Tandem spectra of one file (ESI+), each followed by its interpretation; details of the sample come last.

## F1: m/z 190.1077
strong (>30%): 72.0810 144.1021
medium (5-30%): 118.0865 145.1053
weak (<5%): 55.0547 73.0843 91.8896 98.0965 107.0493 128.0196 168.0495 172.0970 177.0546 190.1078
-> Ion formula C8H16NO4+; adduct and structure open. Class: Carboxylic acids and derivatives. Estimated probability 1.00. Observed at 107 s.
Peak assignments: m/z 190.1078 C8H16NO4+ precursor | m/z 144.1021 C7H14NO2+ (CH2O2 lost) | m/z 118.0865 C5H12NO2+ (C3H4O2 lost) | m/z 72.0810 C4H10N+ (C4H6O4 lost)

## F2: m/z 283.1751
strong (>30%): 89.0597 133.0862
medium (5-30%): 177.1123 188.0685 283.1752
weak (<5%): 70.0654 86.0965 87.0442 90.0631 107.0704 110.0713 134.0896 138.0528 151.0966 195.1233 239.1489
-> Neutral formula C12H26O7 ([M+H]+); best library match Hexaethylene glycol, SMILES OCCOCCOCCOCCOCCOCCO. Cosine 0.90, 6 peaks. Observed at 112 s.
Peak assignments: m/z 283.1752 C12H27O7+ precursor | m/z 239.1489 C10H23O6+ (C2H4O lost) | m/z 195.1233 C8H19O5+ (C4H8O2 lost) | m/z 177.1123 C8H17O4+ (C4H10O3 lost) | m/z 151.0966 C6H15O4+ (C6H12O3 lost) | m/z 133.0862 C6H13O3+ (C6H14O4 lost) | m/z 89.0597 C4H9O2+ (C8H18O5 lost) | m/z 87.0442 C4H7O2+ (C8H20O5 lost)

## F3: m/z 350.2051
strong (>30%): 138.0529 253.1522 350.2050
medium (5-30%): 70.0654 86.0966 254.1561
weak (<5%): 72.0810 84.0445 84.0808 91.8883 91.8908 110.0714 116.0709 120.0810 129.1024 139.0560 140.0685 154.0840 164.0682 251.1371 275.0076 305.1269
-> Likely formula C16H29N3O4 ([M+Na]+, ion C16H29N3NaO4+). Estimated probability 0.96. Observed at 115 s.
Chance of each structure for C16H29N3O4 [M+Na]+: Val-Leu-Pro, CC(C)CC(NC(=O)C(N)C(C)C)C(=O)N1CCCC1C(=O)O 0.22 | Val-Ile-Pro, CCC(C)C(NC(=O)C(N)C(C)C)C(=O)N1CCCC1C(=O)O 0.14 | not listed 0.64
Peak assignments: m/z 350.2050 C16H29N3NaO4+ precursor | m/z 253.1522 C11H22N2NaO3+ (C5H7NO lost) | m/z 164.0682 C7H11NNaO2+ (C9H18N2O2 lost) | m/z 154.0840 C6H13NNaO2+ (C10H16N2O2 lost) | m/z 140.0685 C5H11NNaO2+ | m/z 138.0529 C5H9NNaO2+ | m/z 129.1024 C6H13N2O+ | m/z 120.0810 C8H10N+ | m/z 86.0966 C5H12N+ | m/z 84.0808 C5H10N+ | m/z 72.0810 C4H10N+ | m/z 70.0654 C4H8N+

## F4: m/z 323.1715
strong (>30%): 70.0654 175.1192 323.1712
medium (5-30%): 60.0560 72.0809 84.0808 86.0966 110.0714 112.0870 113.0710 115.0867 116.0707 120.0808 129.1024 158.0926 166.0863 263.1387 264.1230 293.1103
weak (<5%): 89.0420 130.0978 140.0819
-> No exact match. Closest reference: FA 9:4 amide of arginine ([M+H]+ 307.1765), shifted by +15.9949 (+O). 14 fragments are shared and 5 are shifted. So [M+H]+ of C15H22N4O4. Treat the relationship as a lead only. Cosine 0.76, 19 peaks. Observed at 115 s.
Peak assignments: m/z 323.1712 C15H23N4O4+ precursor | m/z 264.1230 C14H18NO4+ (CH5N3 lost) | m/z 263.1387 C14H19N2O3+ (CH4N2O lost) | m/z 175.1192 C6H15N4O2+ (C9H8O2 lost) | m/z 166.0863 C9H12NO2+ (C6H11N3O2 lost) | m/z 158.0926 C6H12N3O2+ (C9H11NO2 lost) | m/z 130.0978 C5H12N3O+ (C10H11NO3 lost) | m/z 129.1024 C6H13N2O+ (C9H10N2O3 lost) | m/z 120.0808 C8H10N+ | m/z 116.0707 C5H10NO2+ | m/z 115.0867 C5H11N2O+ | m/z 113.0710 C5H9N2O+ | m/z 112.0870 C5H10N3+ | m/z 110.0714 C5H8N3+ | m/z 86.0966 C5H12N+ | m/z 84.0808 C5H10N+ | m/z 72.0809 C4H10N+ | m/z 70.0654 C4H8N+

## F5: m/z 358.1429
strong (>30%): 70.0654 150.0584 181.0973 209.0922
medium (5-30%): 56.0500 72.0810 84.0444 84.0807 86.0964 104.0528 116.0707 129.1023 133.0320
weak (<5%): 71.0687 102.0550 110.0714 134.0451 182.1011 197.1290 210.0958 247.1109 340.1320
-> Likely formula C15H23N3O5S ([M+H]+, ion C15H24N3O5S+). Class: Polypeptides. Estimated probability 0.90. Observed at 122 s.
Chance of each structure: Glu-Pro-Met, CSCCC(NC(=O)C1CCCN1C(=O)C(N)CCC(=O)O)C(=O)O as [M+H-H2O]+ 0.12 | CSCCC(NC(=O)C1CCCN1C(=O)C1CCC(=O)N1)C(=O)O as [M+H]+ (in silico) 0.12 | not listed 0.76
Peak assignments: m/z 209.0922 C10H13N2O3+ (C5H11NO2S lost) | m/z 181.0973 C9H13N2O2+ (C6H11NO3S lost) | m/z 150.0584 C5H12NO2S+ | m/z 133.0320 C5H9O2S+ | m/z 129.1023 C6H13N2O+ | m/z 116.0707 C5H10NO2+ | m/z 110.0714 C5H8N3+ | m/z 104.0528 C4H10NS+ | m/z 86.0964 C5H12N+ | m/z 84.0807 C5H10N+ | m/z 84.0444 C4H6NO+ | m/z 72.0810 C4H10N+ | m/z 70.0654 C4H8N+ | m/z 56.0500 C3H6N+

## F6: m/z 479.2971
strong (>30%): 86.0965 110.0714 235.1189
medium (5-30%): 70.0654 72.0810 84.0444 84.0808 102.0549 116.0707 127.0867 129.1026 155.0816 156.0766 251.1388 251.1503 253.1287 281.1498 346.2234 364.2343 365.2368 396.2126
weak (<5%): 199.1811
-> Likely formula C23H38N6O5 ([M+H]+, ion C23H39N6O5+). Class: Polypeptides. Estimated probability 0.95. Observed at 123 s.
Peak assignments: m/z 364.2343 C18H30N5O3+ (C5H9NO2 lost) | m/z 346.2234 C18H28N5O2+ (C5H11NO3 lost) | m/z 281.1498 C14H21N2O4+ (C9H18N4O lost) | m/z 251.1503 C12H19N4O2+ | m/z 251.1388 C13H19N2O3+ | m/z 235.1189 C11H15N4O2+ | m/z 199.1811 C11H23N2O+ | m/z 156.0766 C6H10N3O2+ | m/z 155.0816 C7H11N2O2+ | m/z 129.1026 C6H13N2O+ | m/z 127.0867 C6H11N2O+ | m/z 116.0707 C5H10NO2+ | m/z 110.0714 C5H8N3+ | m/z 102.0549 C4H8NO2+ | m/z 86.0965 C5H12N+ | m/z 84.0808 C5H10N+ | m/z 84.0444 C4H6NO+ | m/z 72.0810 C4H10N+ | m/z 70.0654 C4H8N+

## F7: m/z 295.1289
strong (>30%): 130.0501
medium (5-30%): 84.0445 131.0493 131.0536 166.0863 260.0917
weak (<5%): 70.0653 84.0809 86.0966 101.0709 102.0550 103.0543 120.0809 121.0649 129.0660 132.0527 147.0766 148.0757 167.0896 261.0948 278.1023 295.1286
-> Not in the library, but it fragments like Phenylacetylglutamine (N=C(O)CCC(N=C(O)Cc1ccccc1)C(=O)O) offset by +30.0106 = +CH2O. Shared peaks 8, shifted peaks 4. Ion C14H19N2O5+, neutral C14H18N2O5. The link is tentative. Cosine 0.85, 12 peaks. Observed at 130 s.
Peak assignments: m/z 295.1286 C14H19N2O5+ precursor | m/z 278.1023 C14H16NO5+ (NH3 lost) | m/z 166.0863 C9H12NO2+ (C5H7NO3 lost) | m/z 147.0766 C5H11N2O3+ (C9H8O2 lost) | m/z 131.0493 C9H7O+ (C5H12N2O4 lost) | m/z 130.0501 C5H8NO3+ (C9H11NO2 lost) | m/z 129.0660 C5H9N2O2+ (C9H10O3 lost) | m/z 121.0649 C8H9O+ (C6H10N2O4 lost) | m/z 102.0550 C4H8NO2+ (C10H11NO3 lost) | m/z 101.0709 C4H9N2O+ (C10H10O4 lost) | m/z 84.0809 C5H10N+ | m/z 84.0445 C4H6NO+

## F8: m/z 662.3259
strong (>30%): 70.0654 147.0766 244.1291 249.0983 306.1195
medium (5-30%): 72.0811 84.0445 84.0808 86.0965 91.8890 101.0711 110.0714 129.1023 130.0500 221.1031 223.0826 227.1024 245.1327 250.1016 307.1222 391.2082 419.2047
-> Likely formula C29H43N9O9 ([M+H]+, ion C29H44N9O9+). Class: Polypeptides. Estimated probability 0.93. Observed at 130 s.
Chance of each structure for C29H43N9O9 [M+H]+: CCC(C)C(NC(=O)CNC(=O)C(Cc1cnc[nH]1)NC(=O)C1CCC(=O)N1)C(=O)N1CCCC1C(=O)NC(CCC(N)=O)C(=O)O (in silico) 0.08 | CC(C)CC(NC(=O)CNC(=O)C(Cc1cnc[nH]1)NC(=O)C1CCC(=O)N1)C(=O)N1CCCC1C(=O)NC(CCC(N)=O)C(=O)O (in silico) 0.03 | not listed 0.89
Peak assignments: m/z 419.2047 C19H27N6O5+ | m/z 249.0983 C11H13N4O3+ | m/z 244.1291 C10H18N3O4+ | m/z 227.1024 C10H15N2O4+ | m/z 223.0826 C9H11N4O3+ | m/z 147.0766 C5H11N2O3+ | m/z 130.0500 C5H8NO3+ | m/z 129.1023 C6H13N2O+ | m/z 110.0714 C5H8N3+ | m/z 101.0711 C4H9N2O+ | m/z 86.0965 C5H12N+ | m/z 84.0808 C5H10N+ | m/z 84.0445 C4H6NO+ | m/z 72.0811 C4H10N+ | m/z 70.0654 C4H8N+

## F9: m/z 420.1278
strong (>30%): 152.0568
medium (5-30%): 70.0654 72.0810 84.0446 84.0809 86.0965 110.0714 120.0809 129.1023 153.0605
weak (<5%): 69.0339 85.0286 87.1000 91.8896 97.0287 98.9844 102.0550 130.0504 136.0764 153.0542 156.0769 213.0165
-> Likely formula C14H22N5O8P ([M+H]+, ion C14H23N5O8P+). Class: Purine nucleotides. Estimated probability 0.94. Observed at 131 s.
Peak assignments: m/z 152.0568 C5H6N5O+ | m/z 129.1023 C6H13N2O+ | m/z 120.0809 C8H10N+ | m/z 110.0714 C5H8N3+ | m/z 86.0965 C5H12N+ | m/z 84.0809 C5H10N+ | m/z 84.0446 C4H6NO+ | m/z 72.0810 C4H10N+ | m/z 70.0654 C4H8N+

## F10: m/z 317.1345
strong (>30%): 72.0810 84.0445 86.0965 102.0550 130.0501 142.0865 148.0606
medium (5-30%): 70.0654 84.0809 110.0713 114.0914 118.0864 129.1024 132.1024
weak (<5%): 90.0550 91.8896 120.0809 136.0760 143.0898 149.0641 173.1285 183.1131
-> Likely formula C13H20N2O7 ([M+H]+, ion C13H21N2O7+). Estimated probability 0.95. Observed at 133 s.
Chance of each structure for C13H20N2O7 [M+H]+: CC(=O)C(=O)NC(C(=O)NC(CCC(=O)O)C(=O)O)C(C)C (in silico) 0.12 | not listed 0.88
Peak assignments: m/z 183.1131 C9H15N2O2+ (C4H6O5 lost) | m/z 173.1285 C8H17N2O2+ (C5H4O5 lost) | m/z 148.0606 C5H10NO4+ (C8H11NO3 lost) | m/z 142.0865 C7H12NO2+ (C6H9NO5 lost) | m/z 136.0760 C8H10NO+ (C5H11NO6 lost) | m/z 132.1024 C6H14NO2+ (C7H7NO5 lost) | m/z 130.0501 C5H8NO3+ (C8H13NO4 lost) | m/z 129.1024 C6H13N2O+ (C7H8O6 lost) | m/z 120.0809 C8H10N+ (C5H11NO7 lost) | m/z 118.0864 C5H12NO2+ (C8H9NO5 lost) | m/z 114.0914 C6H12NO+ | m/z 102.0550 C4H8NO2+ | m/z 90.0550 C3H8NO2+ | m/z 86.0965 C5H12N+ | m/z 84.0809 C5H10N+ | m/z 84.0445 C4H6NO+ | m/z 72.0810 C4H10N+ | m/z 70.0654 C4H8N+

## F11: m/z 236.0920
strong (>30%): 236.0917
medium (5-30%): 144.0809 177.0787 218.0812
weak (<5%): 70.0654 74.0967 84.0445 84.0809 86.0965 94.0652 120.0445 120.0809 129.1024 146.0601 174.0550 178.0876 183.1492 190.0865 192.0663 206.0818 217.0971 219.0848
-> Ion formula C12H14NO4+; adduct and structure open. Estimated probability 0.99. Observed at 134 s.
Peak assignments: m/z 236.0917 C12H14NO4+ precursor | m/z 218.0812 C12H12NO3+ (H2O lost) | m/z 206.0818 C11H12NO3+ (CH2O lost) | m/z 192.0663 C10H10NO3+ (C2H4O lost) | m/z 190.0865 C11H12NO2+ (CH2O2 lost) | m/z 177.0787 C10H11NO2+• | m/z 174.0550 C10H8NO2+ (C2H6O2 lost) | m/z 146.0601 C9H8NO+ (C3H6O3 lost) | m/z 144.0809 C10H10N+ (C2H4O4 lost) | m/z 120.0809 C8H10N+ (C4H4O4 lost) | m/z 120.0445 C7H6NO+ (C5H8O3 lost) | m/z 94.0652 C6H8N+ (C6H6O4 lost) | m/z 84.0809 C5H10N+ (C7H4O4 lost) | m/z 84.0445 C4H6NO+ (C8H8O3 lost) | m/z 70.0654 C4H8N+ (C8H6O4 lost)

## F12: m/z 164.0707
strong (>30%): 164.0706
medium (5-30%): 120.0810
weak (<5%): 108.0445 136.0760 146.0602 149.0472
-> Likely formula C9H9NO2 ([M+H]+, ion C9H10NO2+). Estimated probability 0.90. Observed at 134 s.
Peak assignments: m/z 164.0706 C9H10NO2+ precursor | m/z 146.0602 C9H8NO+ (H2O lost) | m/z 136.0760 C8H10NO+ (CO lost) | m/z 120.0810 C8H10N+ (CO2 lost) | m/z 108.0445 C6H6NO+ (C3H4O lost)

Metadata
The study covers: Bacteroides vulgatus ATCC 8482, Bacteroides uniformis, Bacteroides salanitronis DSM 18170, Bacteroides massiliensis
Acquired on: Q Exactive
Preparation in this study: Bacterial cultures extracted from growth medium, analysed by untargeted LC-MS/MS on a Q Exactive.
Sample: treatment: no bile acids (control); time: 72 h; material: bacterial culture; strain: Lactobacillus johnsonii
Dataset: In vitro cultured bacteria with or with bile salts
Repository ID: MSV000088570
